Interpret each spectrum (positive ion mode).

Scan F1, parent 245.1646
[70.0654, 6] (C4H8N+), [86.0966, 23] (C5H12N+), [100.1120, 100] (C6H14N+), [105.0697, 29] (C8H9+), [130.0653, 14] (C9H8N+), [144.0810, 6] (C10H10N+), [157.0758, 4] (C10H9N2+ (loss of C5H12O)), [171.0920, 11] (C11H11N2+ (loss of C4H10O)), [227.1544, 88] (C15H19N2+ (loss of H2O)), [228.1583, 4], [245.1645, 63] (C15H21N2O+ precursor)
Call: C15H21N2O+; most likely C15H20N2O as [M+H]+. No structure assigned. Confidence 0.97. Eluted at 2.5 min.
Ranked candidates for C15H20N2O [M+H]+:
  1-(1H-indol-3-yl)-2-(3-methylbutylamino)ethanone, CC(C)CCNCC(=O)c1c[nH]c2ccccc12 0.50
  1-(1H-indol-3-yl)-2-(pentylamino)ethanone, CCCCCNCC(=O)c1c[nH]c2ccccc12 0.19
  not listed 0.31

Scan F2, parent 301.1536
[86.0965, 8] (C5H12N+), [89.0598, 16], [120.0805, 6] (C8H10N+), [122.0600, 31] (C7H8NO+), [133.0859, 9], [157.0763, 4] (C10H9N2+), [180.1019, 100] (C10H14NO2+), [242.1649, 8], [270.1602, 5], [283.1751, 4], [301.1542, 14] (C17H21N2O3+ precursor)
Call: Ion formula C17H21N2O3+; adduct and structure open. Confidence 0.98. Eluted at 2.5 min.

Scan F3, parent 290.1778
[74.0602, 4] (C3H8NO+), [89.0420, 68] (C4H9S+), [102.0550, 36] (C4H8NO2+), [105.0698, 7] (C8H9+), [176.0741, 100] (C7H14NO2S+), [290.1762, 13] (C14H28NO3S+ precursor)
Call: Ion C14H28NO3S+; neutral C14H27NO3S, RDBE 2; structure open. Eluted at 2.5 min.

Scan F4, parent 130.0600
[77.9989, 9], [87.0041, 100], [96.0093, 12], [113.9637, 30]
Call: Unassigned. Eluted at 2.6 min.

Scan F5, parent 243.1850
[105.0699, 26] (C8H9+), [139.1229, 2] (C8H15N2+), [173.1070, 10] (C11H13N2+ (loss of C5H10)), [187.1226, 7] (C12H15N2+ (loss of C4H8)), [197.0117, 1], [243.1854, 100] (C16H23N2+ precursor)
Call: C16H23N2+; most likely C16H23N2 as [M]+. No structure assigned. Confidence 0.79. Eluted at 2.7 min.
Ranked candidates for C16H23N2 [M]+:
  CCCCCn1cc[n+](CCc2ccccc2)c1 (in silico) 0.16
  not listed 0.84

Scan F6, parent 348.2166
[58.0656, 91] (C3H8N+), [70.0655, 79] (C4H8N+), [72.0811, 19] (C4H10N+), [81.0702, 15] (C6H9+), [84.0811, 19] (C5H10N+), [86.0966, 100] (C5H12N+), [93.0700, 31] (C7H9+), [94.9964, 13], [95.0856, 33] (C7H11+), [105.0700, 37] (C8H9+), [120.0808, 29] (C8H10N+), [122.0965, 34] (C8H12N+), [134.0962, 29] (C9H12N+), [136.0204, 16], [138.1262, 16], [140.1064, 22] (C8H14NO+), [144.0447, 20] (C9H6NO+), [148.1120, 25] (C10H14N+), [160.1115, 16] (C11H14N+), [164.1070, 69] (C10H14NO+), [173.1292, 15], [192.1381, 31] (C12H18NO+), [241.0812, 17], [330.2068, 36] (C20H28NO3+ (loss of H2O)), [348.2167, 69] (C20H30NO4+ precursor)
Call: Ion formula C20H30NO4+; adduct and structure open. Confidence 0.97. Eluted at 2.7 min.

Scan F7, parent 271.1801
[105.0699, 100] (C8H9+), [114.1278, 5] (C7H16N+), [167.1179, 13] (C9H15N2O+), [201.1020, 9] (C12H13N2O+ (loss of C5H10)), [271.1803, 79] (C17H23N2O+ precursor)
Call: Formula only (level 4): C17H22N2O, [M+H]+. Eluted at 2.7 min.

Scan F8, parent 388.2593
[86.0964, 6] (C5H12N+), [89.0598, 27], [120.0809, 5] (C8H10N+), [122.0599, 18] (C7H8NO+), [133.0861, 15], [180.1019, 100] (C10H14NO2+), [181.1056, 18], [275.0812, 6], [301.1540, 58] (C17H21N2O3+ (loss of C5H13N)), [302.1575, 23], [371.2287, 6]
Call: C22H34N3O3+; most likely C22H30N2O3 as [M+NH4]+. No structure assigned. Confidence 0.94. Eluted at 2.7 min.

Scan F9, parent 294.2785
[73.0288, 3], [84.0808, 19] (C5H10N+), [148.1121, 1] (C10H14N+), [276.2682, 30] (C19H34N+ (loss of H2O)), [277.2719, 3], [294.2785, 100] (C19H36NO+ precursor)
Call: C19H36NO+; most likely C19H35NO as [M+H]+. No structure assigned. Confidence 0.90. Eluted at 2.8 min.
Ranked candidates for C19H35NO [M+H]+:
  1,1-dicyclohexyl-3-pyrrolidin-1-ylpropan-1-ol, OC(CCN1CCCC1)(C1CCCCC1)C1CCCCC1 0.13
  CCC(O)C(C)CCC(C)C=C1CC(C)C2CCCN2C1 0.05
  CCCCC(C=C1CN2CCCC2C(C)(O)C1)CCCC 0.05
  CCCC(C)CCC(C)C=C1CN2CCCC2C(C)(O)C1 (in silico) 0.03
  not listed 0.74

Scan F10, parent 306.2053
[105.0699, 62] (C8H9+), [146.0964, 5] (C10H12N+), [192.1019, 100] (C11H14NO2+), [193.1053, 5], [306.2058, 10] (C18H28NO3+ precursor)
Call: C18H28NO3+; most likely C18H27NO3 as [M+H]+. No structure assigned. Confidence 0.86. Eluted at 2.9 min.

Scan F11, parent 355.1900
[73.0287, 100] (C3H5O2+), [89.0598, 99], [100.1124, 9], [133.0860, 53], [177.1130, 8], [283.1748, 4]
Call: Ion formula C22H27O4+; adduct and structure open. Confidence 0.93. Eluted at 2.9 min.

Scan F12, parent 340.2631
[50.0017, 1] (C3N+), [67.0541, 1] (C5H7+), [73.0286, 2], [80.9479, 2], [81.0702, 1] (C6H9+), [86.0964, 2] (C5H12N+), [87.0439, 2], [89.0598, 3], [91.0544, 1] (C7H7+), [105.0698, 3] (C8H9+), [120.0815, 1] (C8H10N+), [136.1128, 1] (C9H14N+), [162.1270, 2] (C11H16N+), [163.1356, 13] (C11H17N+•), [164.1430, 2] (C11H18N+), [165.0916, 1], [174.1276, 1] (C12H16N+), [176.1434, 6] (C12H18N+), [226.8911, 1], [246.1849, 13] (C16H24NO+ (loss of C7H10)), [322.2524, 6] (C23H32N+ (loss of H2O)), [340.2636, 100] (C23H34NO+ precursor)
Call: C23H34NO+; most likely C23H33NO as [M+H]+. No structure assigned. Confidence 0.73. Eluted at 2.9 min.

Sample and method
Source given for the study: environmental samples
Acquired on: Q Exactive
Preparation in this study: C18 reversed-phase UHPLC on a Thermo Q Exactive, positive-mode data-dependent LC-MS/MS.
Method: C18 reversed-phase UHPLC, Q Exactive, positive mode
Dataset: EMP 500 Metabolomics
